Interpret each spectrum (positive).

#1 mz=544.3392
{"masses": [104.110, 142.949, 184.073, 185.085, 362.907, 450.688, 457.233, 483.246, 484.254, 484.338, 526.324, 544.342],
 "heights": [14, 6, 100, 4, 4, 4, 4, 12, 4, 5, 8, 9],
 "label": ["", "", "", "", "", "", "C23H38O7P+ (loss of C5H13N)", "", "", "", "", "C28H51NO7P+ (precursor)"]}
Assignment: Likely formula C28H50NO7P ([M+H]+, ion C28H51NO7P+). Class: Glycerophospholipids. RT 6.5 min.

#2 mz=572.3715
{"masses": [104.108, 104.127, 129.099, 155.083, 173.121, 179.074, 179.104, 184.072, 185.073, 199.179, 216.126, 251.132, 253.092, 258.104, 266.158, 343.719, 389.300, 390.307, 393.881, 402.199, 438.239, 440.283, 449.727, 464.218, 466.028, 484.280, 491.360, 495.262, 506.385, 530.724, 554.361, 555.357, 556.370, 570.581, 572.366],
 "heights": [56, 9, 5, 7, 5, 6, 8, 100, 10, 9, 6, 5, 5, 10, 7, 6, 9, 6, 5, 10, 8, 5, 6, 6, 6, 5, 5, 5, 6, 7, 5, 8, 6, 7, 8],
 "label": ["", "", "", "C5H16O3P+", "", "", "", "", "", "", "", "", "", "", "", "", "", "", "", "", "", "", "", "", "", "C25H43NO6P+ (loss of C5H12O)", "", "", "", "", "C30H53NO6P+ (loss of H2O)", "", "", "", "C30H55NO7P+ (precursor)"]}
Assignment: The ion is C30H55NO7P+. RT 7.0 min.

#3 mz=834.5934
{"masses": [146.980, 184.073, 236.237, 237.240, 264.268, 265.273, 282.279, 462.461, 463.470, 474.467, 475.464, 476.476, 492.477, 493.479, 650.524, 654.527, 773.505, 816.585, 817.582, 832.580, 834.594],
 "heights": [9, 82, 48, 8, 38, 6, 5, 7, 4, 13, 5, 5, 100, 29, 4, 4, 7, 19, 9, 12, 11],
 "label": ["", "", "C16H30N+", "", "C18H34N+", "", "C18H36NO+", "", "", "C32H60NO+", "", "", "C32H62NO2+", "", "", "C38H72NO7+ (loss of C6H12O6)", "", "C44H82NO12+ (loss of H2O)", "", "", "C44H84NO13+ (precursor)"]}
Assignment: Formula only (level 4): C44H83NO13, [M+H]+. RT 9.7 min.

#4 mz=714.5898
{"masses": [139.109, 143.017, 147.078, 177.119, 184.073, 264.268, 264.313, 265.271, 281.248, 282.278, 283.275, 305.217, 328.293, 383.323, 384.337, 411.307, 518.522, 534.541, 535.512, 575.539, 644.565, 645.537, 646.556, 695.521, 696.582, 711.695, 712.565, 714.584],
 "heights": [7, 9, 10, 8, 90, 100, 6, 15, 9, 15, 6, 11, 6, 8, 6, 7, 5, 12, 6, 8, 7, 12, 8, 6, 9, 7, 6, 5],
 "label": ["", "", "", "", "", "C18H34N+", "", "", "C18H33O2+", "C18H36NO+", "", "", "", "", "", "C24H43O5+", "", "", "", "C38H71O3+ (loss of C3H9NO5)", "", "", "", "", "", "", "", "C41H80NO8+ (precursor)"]}
Assignment: Lipid: HexCer 18:1;O2/17:0 (C41H79NO8, [M+H]+). Double-bond positions are not determined. RT 11.5 min.

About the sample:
Organism: Homo sapiens
Instrument: maXis
Study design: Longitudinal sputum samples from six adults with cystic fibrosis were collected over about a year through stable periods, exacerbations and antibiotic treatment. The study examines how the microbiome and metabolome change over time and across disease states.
Sample metadata: clinical group: cystic fibrosis; extract: ethyl acetate and methanol; material: sputum; method: Bruker maXis Impact II, C18 reversed-phase LC-MS/MS
Dataset: Longitudinal CF Sputum Samples
